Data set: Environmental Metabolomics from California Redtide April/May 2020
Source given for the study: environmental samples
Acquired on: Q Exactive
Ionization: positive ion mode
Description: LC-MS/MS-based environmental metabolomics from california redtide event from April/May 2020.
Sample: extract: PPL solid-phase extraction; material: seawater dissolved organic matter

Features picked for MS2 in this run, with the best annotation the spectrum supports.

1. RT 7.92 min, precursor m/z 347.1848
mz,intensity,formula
79.0549,165,C6H7+
81.0705,212,C6H9+
91.0548,179,C7H7+
93.0704,247,C7H9+
95.0495,130,C6H7O+
95.0860,157,C7H11+
105.0702,189,C8H9+
107.0858,153,C8H11+
109.0652,163,C7H9O+
117.0703,134,C9H9+
119.0857,197,C9H11+
121.0651,158,C8H9O+
121.1014,122,C9H13+
123.0807,131,C8H11O+
131.0856,162,C10H11+
133.1014,154,C10H13+
135.0806,157,C9H11O+
143.0856,132,C11H11+
145.1010,141,C11H13+
147.0804,125,C10H11O+
157.1013,173,C12H13+ loss of C8H14O5
159.0803,123,C11H11O+ loss of C9H16O4
161.0958,124,C11H13O+ loss of C9H14O4
203.1065,124,C13H15O2+ loss of C7H12O3
283.1695,143,
311.1642,171,
329.1743,266,
347.1834,999,C20H27O5+ precursor
Which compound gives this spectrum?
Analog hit: 4-Androsten-11beta-ol-3,17-dione | CC12CC(O)C3C(CCC4=CC(=O)CCC43C)C1CCC2=O | [M+H]+ | delta +43.9898 | +CO2. Formula C20H26O5, [M+H]+. The formula is firmer than the structure.

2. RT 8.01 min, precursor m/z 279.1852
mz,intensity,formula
81.0706,30,
93.0704,27,
95.0859,33,
105.0703,28,
107.0858,33,
109.1016,24,
119.0858,42,C9H11+ loss of C10H12N2
121.1014,25,
131.0855,24,
135.0807,32,
137.0959,26,
145.1012,25,
149.0236,24,
159.1167,35,
161.1324,29,
171.1167,56,C13H15+ loss of C6H8N2
177.0913,41,
189.1276,42,
205.0855,30,
207.0938,40,
208.0995,123,C14H12N2+•
219.0565,54,
221.1072,195,C15H13N2+ loss of C4H10
233.1543,34,
236.1308,999,C16H16N2+•
237.1385,983,C16H17N2+ loss of C3H6
261.1484,90,
279.1854,458,C19H23N2+ precursor
What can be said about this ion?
Likely formula C19H22N2 ([M+H]+, ion C19H23N2+). (p = 0.87).
Structure candidates for C19H22N2 [M+H]+, most likely first: 0.10 CCN(c1ccc(-c2cc3ccccc3[nH]2)cc1)C(C)C (in silico) | 0.90 none of these

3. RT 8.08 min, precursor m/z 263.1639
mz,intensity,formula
81.0705,48,C6H9+ loss of C10H14O3
91.0546,33,C7H7+ loss of C9H16O3
93.0704,35,C7H9+ loss of C9H14O3
105.0703,45,C8H9+ loss of C8H14O3
107.0859,55,C8H11+ loss of C8H12O3
109.0651,41,C7H9O+ loss of C9H14O2
119.0857,83,C9H11+ loss of C7H12O3
121.1015,38,C9H13+ loss of C7H10O3
133.1012,68,C10H13+ loss of C6H10O3
135.0804,56,C9H11O+ loss of C7H12O2
137.0597,58,C8H9O2+ loss of C8H14O
143.0856,44,C11H11+ loss of C5H12O3
147.0806,107,C10H11O+ loss of C6H12O2
157.1013,55,C12H13+ loss of C4H10O3
159.1168,57,C12H15+ loss of C4H8O3
161.0961,98,C11H13O+ loss of C5H10O2
161.1324,34,C12H17+ loss of C4H6O3
171.1167,37,C13H15+ loss of C3H8O3
185.1327,49,C14H17+ loss of C2H6O3
189.0910,76,C12H13O2+ loss of C4H10O
189.1273,39,C13H17O+ loss of C3H6O2
203.1067,57,C13H15O2+ loss of C3H8O
203.1430,80,C14H19O+ loss of C2H4O2
207.1018,81,
217.1230,36,C14H17O2+ loss of C2H6O
245.1168,53,
245.1536,118,C16H21O2+ loss of H2O
263.1641,999,C16H23O3+ precursor
Annotation?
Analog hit: parthenolide | C=C1C(=O)OC2C1CCC(C)=CCCC1(C)OC21 | [M+H]+ | delta +14.0157 | +CH2. That gives C16H22O3 ([M+H]+). The scaffold is a hypothesis.

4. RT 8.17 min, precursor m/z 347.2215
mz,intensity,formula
79.0549,524,C6H7+
81.0705,758,C6H9+
91.0547,592,C7H7+
93.0704,675,C7H9+
95.0860,449,C7H11+
97.0652,429,C6H9O+
105.0702,775,C8H9+
107.0495,435,C7H7O+
107.0859,524,C8H11+
109.0651,652,C7H9O+
117.0701,453,C9H9+
119.0858,777,C9H11+
121.0649,651,C8H9O+
121.1015,426,C9H13+
131.0857,612,C10H11+
133.1013,760,C10H13+
135.0807,602,C9H11O+
143.0856,479,C11H11+
145.1012,645,C11H13+
147.0803,425,C10H11O+
157.1011,999,C12H13+ loss of C9H18O4
163.1118,488,C11H15O+ loss of C10H16O3
203.1067,887,C13H15O2+ loss of C8H16O2
283.1694,497,C19H23O2+ loss of C2H8O2
284.1640,443,
311.1642,857,
329.1749,905,
347.2214,447,C21H31O4+ precursor
Which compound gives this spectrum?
Ion formula C21H31O4+; adduct and structure open. (p = 1.00)

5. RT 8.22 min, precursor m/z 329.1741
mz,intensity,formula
79.0548,110,C6H7+
81.0705,149,C6H9+
91.0547,107,C7H7+
93.0704,134,C7H9+
95.0497,89,C6H7O+
95.0861,122,C7H11+
101.0601,95,
105.0703,118,C8H9+
107.0860,112,C8H11+
109.0652,111,
119.0859,131,C9H11+
121.0649,96,C8H9O+
121.1016,90,C9H13+
123.0807,91,
131.0854,85,C10H11+ loss of C10H14O4
133.1012,113,C10H13+ loss of C10H12O4
137.0598,111,C8H9O2+ loss of C12H16O2
145.1012,114,C11H13+ loss of C9H12O4
147.0806,93,C10H11O+ loss of C10H14O3
157.1012,150,C12H13+ loss of C8H12O4
159.0805,103,C11H11O+ loss of C9H14O3
161.0958,93,C11H13O+ loss of C9H12O3
265.1578,108,
269.1541,177,
283.1694,114,
293.1526,109,
311.1644,327,C20H23O3+ loss of H2O
329.1734,999,C20H25O4+ precursor
Identity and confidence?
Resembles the [M+H]+ spectrum of 5-[2-(furan-3-yl)ethyl]-8a-(hydroxymethyl)-5,6-dimethyl-3,4,4a,6,7,8-hexahydronaphthalene-1-carboxylic acid (CC1CCC2(CO)C(C(=O)O)=CCCC2C1(C)CCc1ccoc1, m/z 333.2060); the precursor differs by -H4. So [M+H]+ of C20H24O4. Treat the relationship as a lead only. May be an in-source fragment of 4.

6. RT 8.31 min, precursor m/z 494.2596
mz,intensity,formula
79.0549,18,
81.0705,23,
83.0498,999,C5H7O+
87.0446,245,C4H7O2+
93.0705,24,
95.0861,24,
97.0655,17,
101.0602,479,C5H9O2+
105.0551,48,C4H9O3+
105.0702,24,
107.0860,16,
109.0653,25,
119.0705,17,
119.0858,20,
135.0805,16,
155.0703,183,C8H11O3+
169.0860,294,C9H13O3+
173.0812,86,C8H13O4+
183.1022,33,
187.0966,126,C9H15O4+
191.0914,27,
205.1064,46,C9H17O5+
255.1228,26,
273.1333,79,C13H21O6+
287.1494,37,
291.1449,37,
305.1598,28,
373.1878,24,
Which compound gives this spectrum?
Likely formula C22H36O11 ([M+NH4]+, ion C22H40NO11+). Likely class: Carboxylic acids and derivatives. (p = 0.99)

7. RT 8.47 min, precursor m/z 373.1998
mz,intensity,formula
79.0548,77,C6H7+
81.0705,111,C6H9+
91.0547,81,C7H7+
93.0705,88,C7H9+
95.0497,64,C6H7O+
95.0861,78,C7H11+
105.0704,100,C8H9+
107.0495,71,C7H7O+
107.0858,93,C8H11+
109.0652,107,C7H9O+
109.1015,58,C8H13+
117.0701,73,C9H9+
119.0858,85,C9H11+
121.0650,70,C8H9O+
121.1014,50,C9H13+
129.0701,62,C10H9+
131.0858,97,C10H11+
133.1014,87,C10H13+
135.0804,57,
143.0857,70,C11H11+
145.1013,61,C11H13+
147.0804,70,C10H11O+
149.0962,56,C10H13O+
157.1011,53,C12H13+
159.0803,53,C11H11O+
257.1172,174,
355.1906,81,C22H27O4+ loss of H2O
373.1996,999,C22H29O5+ precursor
Best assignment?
Level 3: related to the [M+H]+ ion of Bufarenogin, CC12CCC(O)CC1CCC1C2C(=O)C(O)C2(C)C(c3ccc(=O)oc3)CCC12O, with -C2H4O (-44.0262 Da). That gives C22H28O5 ([M+H]+). The link is tentative.

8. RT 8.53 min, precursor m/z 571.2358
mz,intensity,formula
93.0699,6,
109.0264,8,
127.0369,13,C4H8NaO3+
195.0628,187,C8H12NaO4+
209.0784,140,C9H14NaO4+
213.0734,105,C8H14NaO5+
227.0887,41,C9H16NaO5+
281.0995,200,C12H18NaO6+
295.1151,262,C13H20NaO6+
299.1100,114,C12H20NaO7+
313.1256,105,C13H22NaO7+
367.1364,57,C16H24NaO8+
381.1520,180,C17H26NaO8+ loss of C8H14O5
385.1469,52,C16H26NaO9+ loss of C9H14O4
399.1626,95,C17H28NaO9+ loss of C8H12O4
467.1888,111,C21H32NaO10+ loss of C4H8O3
471.1839,14,C20H32NaO11+ loss of C5H8O2
485.1993,75,C21H34NaO11+ loss of C4H6O2
571.2362,999,C25H40NaO13+ precursor
Which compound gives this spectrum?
Likely formula C25H40O13 ([M+Na]+, ion C25H40NaO13+). Likely class: Carboxylic acids and derivatives. (p = 0.99).
Structure candidates for C25H40O13 [M+Na]+, most likely first: 0.08 COC(=O)CC(C)OC(=O)CC(C)OC(=O)CC(C)OC(=O)CC(C)OC(=O)CC(C)OC(=O)CC(C)O (in silico) | 0.05 CCC(O)C(=O)OC(CC)C(=O)OC(CC)C(=O)OC(CC)C(=O)OC(CC)C(=O)OC(CC)C(=O)OC | 0.87 none of these

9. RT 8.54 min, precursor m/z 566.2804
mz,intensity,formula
81.0705,10,
83.0498,772,C5H7O+
87.0446,482,C4H7O2+
101.0602,250,C5H9O2+
105.0550,78,C4H9O3+
105.0703,10,
155.0703,999,C8H11O3+
169.0860,297,C9H13O3+
173.0809,244,C8H13O4+
187.0966,78,C9H15O4+
191.0914,123,C8H15O5+
205.1069,27,
241.1068,66,C12H17O5+
255.1225,73,C13H19O5+
259.1175,203,C12H19O6+
273.1331,132,C13H21O6+
277.1281,66,C12H21O7+
291.1438,45,C13H23O7+
345.1545,63,C16H25O8+
359.1700,78,C17H27O8+
363.1646,24,
377.1803,49,C17H29O9+ loss of C8H15NO4
445.2085,20,
447.3442,11,
463.2199,14,
Which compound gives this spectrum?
Likely formula C25H40O13 ([M+NH4]+, ion C25H44NO13+). Likely class: Carboxylic acids and derivatives. (p = 1.00)

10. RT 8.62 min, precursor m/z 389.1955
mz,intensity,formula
79.0548,251,C6H7+
81.0705,257,C6H9+
91.0548,224,C7H7+
93.0704,291,C7H9+
95.0496,245,C6H7O+
95.0862,211,C7H11+
105.0704,323,C8H9+
107.0860,260,C8H11+
109.0651,416,C7H9O+
117.0700,206,C9H9+
119.0859,264,C9H11+
121.0651,202,C8H9O+
123.0443,214,C7H7O2+
131.0858,269,C10H11+
133.1013,243,C10H13+
135.0804,214,C9H11O+
145.1011,260,C11H13+
147.0804,254,C10H11O+
149.0961,214,C10H13O+
157.1015,218,C12H13+
159.0806,200,C11H11O+
161.0962,202,C11H13O+
241.1221,256,C16H17O2+ loss of C6H12O4
277.1436,668,C16H21O4+ loss of C6H8O2
319.1536,204,C18H23O5+ loss of C4H6O
353.1730,220,
371.1839,255,
389.1906,999,
Best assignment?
Best ion formula, uncertain: C22H29O6+. (p = 0.82)

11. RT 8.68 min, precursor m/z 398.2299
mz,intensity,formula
79.0549,82,C6H7+
81.0706,116,C6H9+
83.0861,54,C6H11+
91.0548,108,C7H7+
93.0705,109,C7H9+
95.0861,141,C7H11+
105.0705,83,C8H9+
107.0860,90,C8H11+
109.0653,55,C7H9O+
109.1014,113,C8H13+
117.0703,80,C9H9+
119.0854,82,C9H11+
121.0653,53,C8H9O+
121.1014,72,C9H13+
131.0858,93,C10H11+
133.1013,77,C10H13+
135.0807,58,C9H11O+
143.0857,56,C11H11+
145.1011,58,C11H13+
147.1169,58,C11H15+
149.0957,61,C10H13O+
157.1013,54,C12H13+
159.1167,56,C12H15+
161.0961,57,C11H13O+
171.1167,55,C13H15+
226.2169,77,C14H28NO+ loss of C3H9O6P
257.2111,999,C15H29O3+ loss of C2H8NO4P
340.0894,173,
Best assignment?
Fragments are those of a lysophosphatidylethanolamine. Mass fits LPE 12:0, C17H36NO7P, as [M+H]+. The spectrum gives chain length, not branching or attachment site.

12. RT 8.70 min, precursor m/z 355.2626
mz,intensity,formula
79.0548,87,C6H7+
81.0705,160,C6H9+
91.0547,114,C7H7+
93.0704,155,C7H9+
95.0860,172,C7H11+
105.0703,160,C8H9+
107.0859,161,C8H11+
109.0651,77,C7H9O+
109.1014,83,C8H13+
119.0859,146,C9H11+
121.1014,119,C9H13+
129.0701,64,C10H9+
131.0856,106,C10H11+
133.1013,124,C10H13+
145.1011,159,C11H13+
147.1167,99,C11H15+
157.1013,70,C12H13+ loss of C12H22O2
159.1168,127,C12H15+ loss of C12H20O2
161.1322,71,C12H17+ loss of C12H18O2
171.1166,75,C13H15+ loss of C11H20O2
173.1328,72,C13H17+ loss of C11H18O2
185.1324,75,C14H17+ loss of C10H18O2
199.1480,84,C15H19+ loss of C9H16O2
205.0837,72,
213.1633,117,C16H21+ loss of C8H14O2
241.1953,63,C18H25+ loss of C6H10O2
245.1537,89,C16H21O2+ loss of C8H14
355.2621,999,C24H35O2+ precursor
Which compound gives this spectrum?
Ion formula C24H35O2+; adduct and structure open. Likely class: Steroids and steroid derivatives. (p = 1.00)
